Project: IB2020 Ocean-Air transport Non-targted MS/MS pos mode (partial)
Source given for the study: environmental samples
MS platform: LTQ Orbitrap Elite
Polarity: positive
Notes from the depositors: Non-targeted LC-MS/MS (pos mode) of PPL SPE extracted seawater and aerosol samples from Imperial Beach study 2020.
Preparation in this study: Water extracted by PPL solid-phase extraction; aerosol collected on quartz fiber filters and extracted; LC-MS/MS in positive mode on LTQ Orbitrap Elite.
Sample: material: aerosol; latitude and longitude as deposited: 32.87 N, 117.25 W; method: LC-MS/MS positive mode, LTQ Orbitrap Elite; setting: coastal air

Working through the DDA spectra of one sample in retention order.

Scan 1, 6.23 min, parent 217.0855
119.0849 = 1
129.0695 = 1
143.0854 = 1
145.0645 = 5 [C10H9O+ (loss of C3H4O2)]
147.0801 = 15 [C10H11O+ (loss of C3H2O2)]
149.0593 = 4 [C9H9O2+ (loss of C4H4O)]
157.0644 = 13 [C11H9O+ (loss of C2H4O2)]
159.1160 = 1
161.0958 = 1
171.0801 = 20 [C12H11O+ (loss of CH2O2)]
171.1155 = 1
173.0594 = 2 [C11H9O2+ (loss of C2H4O)]
174.0673 = 1
175.0749 = 15 [C11H11O2+ (loss of C2H2O)]
175.1112 = 1
181.0647 = 1
184.0515 = 1
189.0904 = 1
189.1268 = 1
199.0749 = 35 [C13H11O2+ (loss of H2O)]
199.1475 = 1
202.0744 = 1
217.0853 = 100 [precursor]
Call: Composition C13H13O3+; not identified further. Confidence 1.00.

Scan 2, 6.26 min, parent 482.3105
186.1120 = 100 [C9H16NO3+]
200.1286 = 1
228.1237 = 1
230.1380 = 9 [C11H20NO4+]
252.1589 = 3
265.1808 = 1
446.2906 = 5 [C26H40NO5+ (loss of 2 H2O)]
464.2994 = 31 [C26H42NO6+ (loss of H2O)]
482.3112 = 20 [precursor]
Call: Composition C26H44NO7+; not identified further. Confidence 0.99.

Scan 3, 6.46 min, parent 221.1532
95.0848 = 2 [C7H11+ (loss of C7H10O2)]
107.0852 = 4 [C8H11+ (loss of C6H10O2)]
119.0854 = 4 [C9H11+ (loss of C5H10O2)]
121.0638 = 2 [C8H9O+ (loss of C6H12O)]
121.1010 = 3 [C9H13+ (loss of C5H8O2)]
123.0799 = 2 [C8H11O+ (loss of C6H10O)]
133.1006 = 4 [C10H13+ (loss of C4H8O2)]
135.0797 = 2 [C9H11O+ (loss of C5H10O)]
145.1002 = 2 [C11H13+ (loss of C3H8O2)]
147.0804 = 3 [C10H11O+ (loss of C4H10O)]
147.1168 = 3 [C11H15+ (loss of C3H6O2)]
157.1003 = 2 [C12H13+ (loss of C2H8O2)]
159.1164 = 4 [C12H15+ (loss of C2H6O2)]
161.0957 = 8 [C11H13O+ (loss of C3H8O)]
161.1322 = 14 [C12H17+ (loss of C2H4O2)]
163.0742 = 2 [C10H11O2+ (loss of C4H10)]
163.1116 = 5 [C11H15O+ (loss of C3H6O)]
165.0905 = 4 [C10H13O2+ (loss of C4H8)]
175.0741 = 2
175.1115 = 6 [C12H15O+ (loss of C2H6O)]
175.1480 = 6 [C13H19+ (loss of CH2O2)]
177.1264 = 2 [C12H17O+ (loss of C2H4O)]
179.1065 = 6 [C11H15O2+ (loss of C3H6)]
179.1429 = 4 [C12H19O+ (loss of C2H2O)]
185.1322 = 5 [C14H17+ (loss of 2 H2O)]
193.0845 = 2
193.1211 = 3 [C12H17O2+ (loss of C2H4)]
193.1580 = 12 [C13H21O+ (loss of CO)]
201.0345 = 2
203.0700 = 3
203.1065 = 10
203.1426 = 19 [C14H19O+ (loss of H2O)]
203.1793 = 3
211.0539 = 3
215.0484 = 4
221.1527 = 100 [precursor]
Call: Composition C14H21O2+; not identified further. Confidence 1.00.

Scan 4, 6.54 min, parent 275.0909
69.0331 = 5 [C4H5O+]
145.0646 = 4
163.0387 = 9 [C9H7O3+ (loss of C6H8O2)]
187.0751 = 20 [C12H11O2+ (loss of C3H4O3)]
191.0336 = 4
197.0593 = 8 [C13H9O2+ (loss of C2H6O3)]
215.0699 = 100 [C13H11O3+ (loss of C2H4O2)]
243.0648 = 29 [C14H11O4+ (loss of CH4O)]
247.0958 = 8 [C14H15O4+ (loss of CO)]
257.1159 = 1
257.1527 = 2
261.0753 = 4 [C14H13O5+ (loss of CH2)]
275.0928 = 6 [precursor]
Call: Composition C15H15O5+; not identified further. Confidence 1.00.

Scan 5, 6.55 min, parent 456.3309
57.9146 = 2
58.0655 = 7 [C3H8N+]
65.0065 = 2
75.0985 = 2
82.9792 = 2
93.1029 = 2
101.0588 = 4
107.0845 = 2
111.9863 = 2
123.1166 = 8 [C9H15+]
131.0693 = 5 [C6H11O3+]
135.8780 = 2
140.1431 = 100 [C9H18N+]
165.8913 = 2
193.0826 = 5
201.0265 = 2
209.0772 = 5
216.8252 = 2
223.0938 = 2
250.1167 = 2
253.1033 = 4
279.1217 = 2
323.1091 = 2
340.6935 = 2
438.3206 = 55 [C25H44NO5+ (loss of H2O)]
456.3302 = 37 [precursor]
Call: C25H46NO6+; most likely C25H45NO6 as [M+H]+. No structure assigned. Likely class: Fatty Acyls. Confidence 0.90.

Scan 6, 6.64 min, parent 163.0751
93.0694 = 1
105.0330 = 68 [C7H5O+ (loss of C3H6O)]
107.0850 = 1
116.9655 = 2
117.0696 = 1
121.0638 = 1
121.1005 = 1
135.0802 = 3 [C9H11O+ (loss of CO)]
135.1162 = 1
139.9817 = 10
145.0641 = 2
145.1003 = 2
163.0745 = 100 [precursor]
Call: Composition C10H11O2+; not identified further. Confidence 1.00.

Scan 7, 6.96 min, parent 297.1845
93.0699 = 1 [C7H9+]
95.0851 = 7 [C7H11+]
107.0857 = 1 [C8H11+ (loss of C12H14O2)]
119.0854 = 1 [C9H11+ (loss of C11H14O2)]
121.1011 = 2 [C9H13+ (loss of C11H12O2)]
123.1168 = 1 [C9H15+ (loss of C11H10O2)]
125.0960 = 1 [C8H13O+ (loss of C12H12O)]
127.0753 = 1 [C7H11O2+ (loss of C13H14)]
131.0854 = 2 [C10H11+ (loss of C10H14O2)]
133.1010 = 1 [C10H13+ (loss of C10H12O2)]
137.0581 = 1
139.0756 = 1 [C8H11O2+ (loss of C12H14)]
145.1009 = 18 [C11H13+ (loss of C9H12O2)]
153.0907 = 1 [C9H13O2+ (loss of C11H12)]
155.1067 = 1 [C9H15O2+ (loss of C11H10)]
157.1009 = 2 [C12H13+ (loss of C8H12O2)]
159.1170 = 1 [C12H15+ (loss of C8H10O2)]
169.1011 = 1 [C13H13+ (loss of C7H12O2)]
171.1168 = 1 [C13H15+ (loss of C7H10O2)]
195.1165 = 4 [C15H15+ (loss of C5H10O2)]
209.1142 = 1
209.1325 = 3 [C16H17+ (loss of C4H8O2)]
211.1492 = 1
215.1274 = 1
219.1380 = 1 [C14H19O2+ (loss of C6H6)]
236.1552 = 4 [C18H20+•]
237.1095 = 6
237.1470 = 2
247.1699 = 1
251.1793 = 17 [C19H23+ (loss of CH2O2)]
261.1477 = 1
269.1174 = 1
269.1534 = 1 [C18H21O2+ (loss of C2H4)]
279.1593 = 1
282.1606 = 10 [C19H22O2+•]
297.1844 = 100 [precursor]
Call: Composition C20H25O2+; not identified further. Likely class: Prenol lipids. Confidence 1.00.

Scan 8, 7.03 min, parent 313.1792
145.0645 = 2
145.1008 = 1
157.1008 = 1
159.0802 = 13 [C11H11O+ (loss of C9H14O2)]
171.1167 = 1
185.0957 = 43 [C13H13O+ (loss of C7H12O2)]
197.0958 = 3 [C14H13O+ (loss of C6H12O2)]
211.1116 = 3 [C15H15O+ (loss of C5H10O2)]
225.1635 = 1
239.1790 = 1
249.1635 = 1
252.1499 = 1
267.1738 = 12 [C19H23O+ (loss of CH2O2)]
313.1790 = 100 [precursor]
Call: Composition C20H25O3+; not identified further. Likely class: Prenol lipids. Confidence 1.00.

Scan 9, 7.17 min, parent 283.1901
81.0699 = 15 [C6H9+]
85.0645 = 13 [C5H9O+ (loss of C11H18O3)]
95.0851 = 17 [C7H11+ (loss of C9H16O4)]
99.0436 = 74 [C5H7O2+ (loss of C11H20O2)]
107.0851 = 13 [C8H11+ (loss of C8H16O4)]
109.1004 = 18 [C8H13+ (loss of C8H14O4)]
113.0593 = 11 [C6H9O2+ (loss of C10H18O2)]
121.1004 = 15 [C9H13+ (loss of C7H14O4)]
125.0952 = 12 [C8H13O+ (loss of C8H14O3)]
133.1011 = 20 [C10H13+ (loss of C6H14O4)]
137.0953 = 18 [C9H13O+ (loss of C7H14O3)]
147.1164 = 16 [C11H15+ (loss of C5H12O4)]
149.1319 = 21 [C11H17+ (loss of C5H10O4)]
155.0692 = 15 [C8H11O3+ (loss of C8H16O)]
173.1317 = 18 [C13H17+ (loss of C3H10O4)]
205.1215 = 17 [C13H17O2+ (loss of C3H10O2)]
205.1573 = 13 [C14H21O+ (loss of C2H6O3)]
219.1727 = 16 [C15H23O+ (loss of CH2O2 + H2O)]
223.1112 = 16
223.1674 = 14
229.1581 = 16 [C16H21O+ (loss of 3 H2O)]
237.0902 = 14
237.1272 = 17
237.1643 = 12
237.1840 = 18 [C15H25O2+ (loss of CH2O2)]
241.0851 = 13
241.1217 = 22
247.1692 = 39 [C16H23O2+ (loss of 2 H2O)]
255.0626 = 12
255.1005 = 15
255.1374 = 18
265.0854 = 17
265.1215 = 15
265.1583 = 13
265.1798 = 56 [C16H25O3+ (loss of H2O)]
283.1887 = 100 [precursor]
Call: C16H27O4+; most likely C16H26O4 as [M+H]+. No structure assigned. Confidence 0.77.

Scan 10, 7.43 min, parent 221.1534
81.0694 = 2 [C6H9+ (loss of C8H12O2)]
93.0693 = 2 [C7H9+ (loss of C7H12O2)]
95.0850 = 3 [C7H11+ (loss of C7H10O2)]
105.0692 = 2 [C8H9+ (loss of C6H12O2)]
107.0850 = 3 [C8H11+ (loss of C6H10O2)]
119.0854 = 4 [C9H11+ (loss of C5H10O2)]
121.1008 = 4 [C9H13+ (loss of C5H8O2)]
123.0799 = 4 [C8H11O+ (loss of C6H10O)]
133.1011 = 5 [C10H13+ (loss of C4H8O2)]
137.0959 = 2 [C9H13O+ (loss of C5H8O)]
145.1004 = 2 [C11H13+ (loss of C3H8O2)]
147.0809 = 2 [C10H11O+ (loss of C4H10O)]
147.1160 = 4 [C11H15+ (loss of C3H6O2)]
157.1007 = 2 [C12H13+ (loss of C2H8O2)]
159.1158 = 2 [C12H15+ (loss of C2H6O2)]
161.0956 = 4 [C11H13O+ (loss of C3H8O)]
161.1320 = 15 [C12H17+ (loss of C2H4O2)]
163.1109 = 3 [C11H15O+ (loss of C3H6O)]
165.0903 = 4 [C10H13O2+ (loss of C4H8)]
175.1112 = 4 [C12H15O+ (loss of C2H6O)]
175.1477 = 13 [C13H19+ (loss of CH2O2)]
179.1058 = 3 [C11H15O2+ (loss of C3H6)]
179.1431 = 3 [C12H19O+ (loss of C2H2O)]
185.1322 = 6 [C14H17+ (loss of 2 H2O)]
187.0535 = 2
193.1204 = 2
193.1584 = 4 [C13H21O+ (loss of CO)]
197.0374 = 2
201.0333 = 3
203.0690 = 2
203.1065 = 4
203.1427 = 25 [C14H19O+ (loss of H2O)]
203.1787 = 3
211.0528 = 2
215.0481 = 3
221.1525 = 100 [precursor]
Call: Composition C14H21O2+; not identified further. Confidence 1.00.

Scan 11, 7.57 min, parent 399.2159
67.0548 = 4 [C5H7+]
81.0702 = 2
83.0852 = 3
93.0701 = 1
95.0853 = 2
97.1007 = 9 [C7H13+]
101.0235 = 1
107.0850 = 3
109.1008 = 27 [C8H13+]
111.0806 = 2
119.0853 = 2
125.0957 = 22 [C8H13O+]
135.0808 = 2
137.0963 = 3
143.1066 = 3
153.0915 = 2
155.1064 = 6 [C9H15O2+]
171.0800 = 2
171.1013 = 5 [C9H15O3+]
173.1168 = 11 [C9H17O3+]
183.1177 = 1
185.0957 = 100 [C13H13O+]
189.1118 = 23 [C9H17O4+]
197.0965 = 2
199.1113 = 6 [C14H15O+]
211.1109 = 3
225.1281 = 1
227.1276 = 7 [C12H19O4+ (loss of C12H12O)]
229.1407 = 2
239.1785 = 5 [C18H23+ (loss of C6H8O5)]
253.1956 = 1
263.1797 = 1
281.1893 = 20 [C20H25O+ (loss of C4H6O4)]
299.2007 = 1
309.1315 = 1
Call: Composition C24H31O5+; not identified further. Confidence 0.97.

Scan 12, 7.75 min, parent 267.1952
81.0699 = 9 [C6H9+ (loss of C10H18O3)]
85.0647 = 7 [C5H9O+ (loss of C11H18O2)]
93.0698 = 6 [C7H9+ (loss of C9H18O3)]
95.0849 = 14 [C7H11+ (loss of C9H16O3)]
99.0441 = 6 [C5H7O2+ (loss of C11H20O)]
100.0753 = 13
107.0854 = 7 [C8H11+ (loss of C8H16O3)]
109.0646 = 7 [C7H9O+ (loss of C9H18O2)]
109.1006 = 8 [C8H13+ (loss of C8H14O3)]
119.0853 = 7 [C9H11+ (loss of C7H16O3)]
121.1010 = 11 [C9H13+ (loss of C7H14O3)]
123.0801 = 7 [C8H11O+ (loss of C8H16O2)]
123.1167 = 6 [C9H15+ (loss of C7H12O3)]
125.0958 = 8 [C8H13O+ (loss of C8H14O2)]
133.1007 = 7 [C10H13+ (loss of C6H14O3)]
135.1163 = 9 [C10H15+ (loss of C6H12O3)]
137.0958 = 8 [C9H13O+ (loss of C7H14O2)]
147.1166 = 10 [C11H15+ (loss of C5H12O3)]
149.0955 = 7 [C10H13O+ (loss of C6H14O2)]
149.1323 = 7 [C11H17+ (loss of C5H10O3)]
165.1265 = 6 [C11H17O+ (loss of C5H10O2)]
195.0649 = 6
197.0953 = 6
203.1796 = 6 [C15H23+ (loss of CH2O2 + H2O)]
207.1382 = 9 [C13H19O2+ (loss of C3H8O)]
213.1644 = 7
221.1531 = 9 [C14H21O2+ (loss of C2H6O)]
225.1291 = 11
225.1848 = 6 [C14H25O2+ (loss of C2H2O)]
231.1377 = 10
231.1739 = 12 [C16H23O+ (loss of 2 H2O)]
239.1063 = 10
239.2014 = 7
249.1469 = 22
249.1839 = 32 [C16H25O2+ (loss of H2O)]
267.1938 = 100 [precursor]
Call: C16H27O3+; most likely C16H26O3 as [M+H]+. No structure assigned. Confidence 0.91.
Possible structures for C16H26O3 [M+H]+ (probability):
- 9-(5-propylfuran-2-yl)nonanoic acid, CCCc1ccc(CCCCCCCCC(=O)O)o1: 8%
- 3,4-Dimethyl-5-propyl-2-furanheptanoic acid, CCCc1oc(CCCCCCC(=O)O)c(C)c1C: 5%
- other: 87%

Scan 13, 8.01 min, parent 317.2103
119.0858 = 1 [C9H11+ (loss of C11H18O3)]
121.1009 = 1 [C9H13+ (loss of C11H16O3)]
123.1163 = 2 [C9H15+ (loss of C11H14O3)]
145.1008 = 1 [C11H13+ (loss of C9H16O3)]
147.1174 = 1 [C11H15+ (loss of C9H14O3)]
149.0959 = 1 [C10H13O+ (loss of C10H16O2)]
159.0648 = 2
161.1325 = 1 [C12H17+ (loss of C8H12O3)]
163.1116 = 1 [C11H15O+ (loss of C9H14O2)]
165.0918 = 1
171.1171 = 1 [C13H15+ (loss of C7H14O3)]
172.0762 = 1
174.0553 = 1
175.1118 = 1 [C12H15O+ (loss of C8H14O2)]
189.1276 = 1 [C13H17O+ (loss of C7H12O2)]
197.1326 = 1 [C15H17+ (loss of C5H12O3)]
199.1115 = 1 [C14H15O+ (loss of C6H14O2)]
211.1472 = 2 [C16H19+ (loss of C4H10O3)]
215.1425 = 4 [C15H19O+ (loss of C5H10O2)]
216.0644 = 3
217.1069 = 1
229.1582 = 1 [C16H21O+ (loss of C4H8O2)]
233.0914 = 3
243.1380 = 1 [C16H19O2+ (loss of C4H10O)]
243.2091 = 2 [C18H27+ (loss of C2H2O3)]
247.1688 = 1 [C16H23O2+ (loss of C4H6O)]
253.1942 = 5 [C19H25+ (loss of CH2O2 + H2O)]
257.1535 = 2 [C17H21O2+ (loss of C3H8O)]
259.1695 = 1 [C17H23O2+ (loss of C3H6O)]
261.1467 = 2 [C16H21O3+ (loss of C4H8)]
271.1703 = 1
271.2047 = 16 [C19H27O+ (loss of CH2O2)]
299.1292 = 1
299.1658 = 1
299.2012 = 7
317.2112 = 100 [precursor]
Call: C20H29O3+; most likely C20H28O3 as [M+H]+. No structure assigned. Likely class: Prenol lipids. Confidence 0.94.
Possible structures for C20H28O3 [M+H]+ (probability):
- 7-oxo-13-epi-pimara-8,15-dien-18-oic acid, C=CC1(C)CCC2=C(C1)C(=O)CC1C(C)(C(=O)O)CCCC21C: 6%
- C=CC1(C)CCC2=C(CCC3C(C)(C(=O)O)CCCC23C)C1=O: 6%
- C=CC1(C)CC2CCC3C(C)(C(=O)O)CCCC3(C)C2=CC1=O: 3%
- other: 85%

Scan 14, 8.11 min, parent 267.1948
57.0705 = 2
81.0694 = 2 [C6H9+ (loss of C10H18O3)]
85.0644 = 8
93.0694 = 2 [C7H9+ (loss of C9H18O3)]
95.0852 = 4 [C7H11+ (loss of C9H16O3)]
97.1008 = 2 [C7H13+ (loss of C9H14O3)]
99.0802 = 2 [C6H11O+ (loss of C10H16O2)]
107.0852 = 2 [C8H11+ (loss of C8H16O3)]
109.1007 = 3 [C8H13+ (loss of C8H14O3)]
111.0801 = 1 [C7H11O+ (loss of C9H16O2)]
119.0854 = 2 [C9H11+ (loss of C7H16O3)]
121.1007 = 3 [C9H13+ (loss of C7H14O3)]
123.0801 = 7 [C8H11O+ (loss of C8H16O2)]
123.1163 = 1 [C9H15+ (loss of C7H12O3)]
125.0958 = 3
133.1010 = 3 [C10H13+ (loss of C6H14O3)]
135.1168 = 2 [C10H15+ (loss of C6H12O3)]
137.0958 = 15 [C9H13O+ (loss of C7H14O2)]
139.1114 = 1 [C9H15O+ (loss of C7H12O2)]
147.1165 = 3 [C11H15+ (loss of C5H12O3)]
149.0956 = 3 [C10H13O+ (loss of C6H14O2)]
151.1114 = 3 [C10H15O+ (loss of C6H12O2)]
153.0901 = 2
157.1010 = 1
163.1117 = 2 [C11H15O+ (loss of C5H12O2)]
165.1271 = 3 [C11H17O+ (loss of C5H10O2)]
175.1113 = 1
189.1114 = 1
203.1789 = 3 [C15H23+ (loss of CH2O2 + H2O)]
207.1373 = 2
213.1639 = 2 [C16H21+ (loss of 3 H2O)]
221.1900 = 3 [C15H25O+ (loss of CH2O2)]
231.1737 = 4 [C16H23O+ (loss of 2 H2O)]
239.1995 = 1
249.1844 = 59 [C16H25O2+ (loss of H2O)]
267.1949 = 100 [precursor]
Call: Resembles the [M+H]+ spectrum of FA 18:2;O (m/z 297.2424); the precursor differs by -C2H6. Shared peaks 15, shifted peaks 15. Likely C16H26O3, observed as [M+H]+. The link is tentative.

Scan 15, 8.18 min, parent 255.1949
81.0701 = 12 [C6H9+ (loss of C9H18O3)]
95.0852 = 18 [C7H11+ (loss of C8H16O3)]
98.9844 = 11
105.0699 = 8 [C8H9+ (loss of C7H18O3)]
107.0859 = 8 [C8H11+ (loss of C7H16O3)]
109.1009 = 15 [C8H13+ (loss of C7H14O3)]
111.0806 = 6 [C7H11O+ (loss of C8H16O2)]
121.1005 = 16 [C9H13+ (loss of C6H14O3)]
123.1170 = 7 [C9H15+ (loss of C6H12O3)]
135.1173 = 8 [C10H15+ (loss of C5H12O3)]
139.0756 = 7 [C8H11O2+ (loss of C7H16O)]
141.1278 = 8 [C9H17O+ (loss of C6H10O2)]
161.1314 = 16 [C12H17+ (loss of C3H10O3)]
163.1128 = 8
171.1175 = 7
185.0969 = 7
185.1330 = 7
191.1797 = 23 [C14H23+ (loss of CH2O2 + H2O)]
195.1381 = 7 [C12H19O2+ (loss of C3H8O)]
199.1121 = 10
201.1633 = 28 [C15H21+ (loss of 3 H2O)]
209.1336 = 12
209.1912 = 14
211.1484 = 9
213.0911 = 9
213.1278 = 12
219.1390 = 8
219.1739 = 27 [C15H23O+ (loss of 2 H2O)]
227.0702 = 8
227.1073 = 7
227.1433 = 16
227.1804 = 9
237.0921 = 9
237.1280 = 14
237.1490 = 11
237.1841 = 100 [C15H25O2+ (loss of H2O)]
Call: Composition C15H27O3+; not identified further. Confidence 1.00.
Possible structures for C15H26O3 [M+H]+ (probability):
- Rhombitriol, C=C1CCCC2(C)CC(O)C(C(C)(C)O)CC12O: 10%
- kutdtriol, C=C1CCCC2(C)CCC(C(C)(O)CO)CC12O: 5%
- Maaliane-5alpha, 8alpha, 9alpha-triol, CC1CCCC2(C)C(O)C(O)C3C(C3(C)C)C12O: 4%
- other: 81%

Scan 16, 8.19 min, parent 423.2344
107.0848 = 1 [C8H11+]
109.1004 = 1 [C8H13+]
123.0410 = 1 [C5H8NaO2+]
139.0356 = 1 [C5H8NaO3+]
167.0674 = 1 [C7H12NaO3+]
173.1163 = 2 [C9H17O3+]
195.0989 = 13 [C9H16NaO3+]
209.0779 = 1 [C9H14NaO4+]
209.1151 = 1 [C10H18NaO3+]
223.0932 = 1 [C10H16NaO4+]
229.1420 = 4 [C12H21O4+ (loss of C9H15NaO3)]
237.1092 = 1 [C11H18NaO4+ (loss of C10H18O3)]
237.1441 = 1
251.0872 = 1 [C11H16NaO5+ (loss of C10H20O2)]
251.1248 = 18 [C12H20NaO4+ (loss of C9H16O3)]
263.1246 = 1 [C13H20NaO4+ (loss of C8H16O3)]
265.1040 = 1 [C12H18NaO5+ (loss of C9H18O2)]
265.1413 = 1 [C13H22NaO4+ (loss of C8H14O3)]
277.1395 = 1 [C14H22NaO4+ (loss of C7H14O3)]
279.1195 = 2 [C13H20NaO5+ (loss of C8H16O2)]
279.1556 = 2 [C14H24NaO4+ (loss of C7H12O3)]
291.1916 = 1 [C16H28NaO3+ (loss of C5H8O4)]
293.1349 = 2 [C14H22NaO5+ (loss of C7H14O2)]
293.1698 = 1
307.1494 = 2 [C15H24NaO5+ (loss of C6H12O2)]
307.1867 = 2 [C16H28NaO4+ (loss of C5H8O3)]
321.1661 = 1 [C16H26NaO5+ (loss of C5H10O2)]
335.1481 = 1
335.1823 = 1 [C17H28NaO5+ (loss of C4H8O2)]
335.2209 = 1 [C20H31O4+ (loss of CH5NaO3)]
344.7943 = 1
363.1740 = 2
363.2129 = 2 [C19H32NaO5+ (loss of C2H4O2)]
391.2068 = 2 [C20H32NaO6+ (loss of CH4O)]
405.2215 = 1
423.2351 = 100 [precursor]
Call: C21H36NaO7+; most likely C21H36O7 as [M+Na]+. No structure assigned. Confidence 0.93.

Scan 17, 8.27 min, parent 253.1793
95.0851 = 62 [C7H11+ (loss of C8H14O3)]
107.0856 = 19 [C8H11+ (loss of C7H14O3)]
109.1006 = 34 [C8H13+ (loss of C7H12O3)]
113.0603 = 17 [C6H9O2+ (loss of C9H16O)]
119.0856 = 21 [C9H11+ (loss of C6H14O3)]
121.1013 = 20 [C9H13+ (loss of C6H12O3)]
123.0807 = 17 [C8H11O+ (loss of C7H14O2)]
123.1171 = 18 [C9H15+ (loss of C6H10O3)]
127.0757 = 23 [C7H11O2+ (loss of C8H14O)]
133.1005 = 30 [C10H13+ (loss of C5H12O3)]
135.1171 = 20 [C10H15+ (loss of C5H10O3)]
137.0962 = 18 [C9H13O+ (loss of C6H12O2)]
141.0910 = 26 [C8H13O2+ (loss of C7H12O)]
147.1173 = 16 [C11H15+ (loss of C4H10O3)]
151.1115 = 25 [C10H15O+ (loss of C5H10O2)]
155.0860 = 17 [C12H11+ (loss of C3H14O3)]
161.1327 = 17 [C12H17+ (loss of C3H8O3)]
167.1062 = 26 [C10H15O2+ (loss of C5H10O)]
169.1014 = 17 [C13H13+ (loss of C2H12O3)]
179.1061 = 27 [C11H15O2+ (loss of C4H10O)]
183.1174 = 20
189.1634 = 47 [C14H21+ (loss of CH2O2 + H2O)]
193.1228 = 20
193.1586 = 17 [C13H21O+ (loss of C2H4O2)]
197.1321 = 41
207.1737 = 47 [C14H23O+ (loss of CH2O2)]
211.1120 = 17
211.1486 = 47
217.1590 = 25 [C15H21O+ (loss of 2 H2O)]
225.0914 = 20
225.1278 = 18
225.1640 = 19
235.1124 = 16
235.1337 = 25
235.1686 = 100 [C15H23O2+ (loss of H2O)]
253.1793 = 80 [precursor]
Call: C15H25O3+; most likely C15H24O3 as [M+H]+. No structure assigned. Confidence 0.93.

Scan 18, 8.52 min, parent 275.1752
85.1008 = 13 [C6H13+ (loss of C10H10N2O2)]
98.0233 = 53 [C4H4NO2+ (loss of C12H19N)]
102.1273 = 6 [C6H16N+ (loss of C10H7NO2)]
174.0547 = 19 [C10H8NO2+ (loss of C6H15N)]
182.1172 = 100 [C10H16NO2+ (loss of C6H7N)]
191.0815 = 2
257.1531 = 1
257.1891 = 2
Call: C16H23N2O2+; most likely C16H22N2O2 as [M+H]+. No structure assigned. Likely class: Benzene and substituted derivatives. Confidence 0.97.
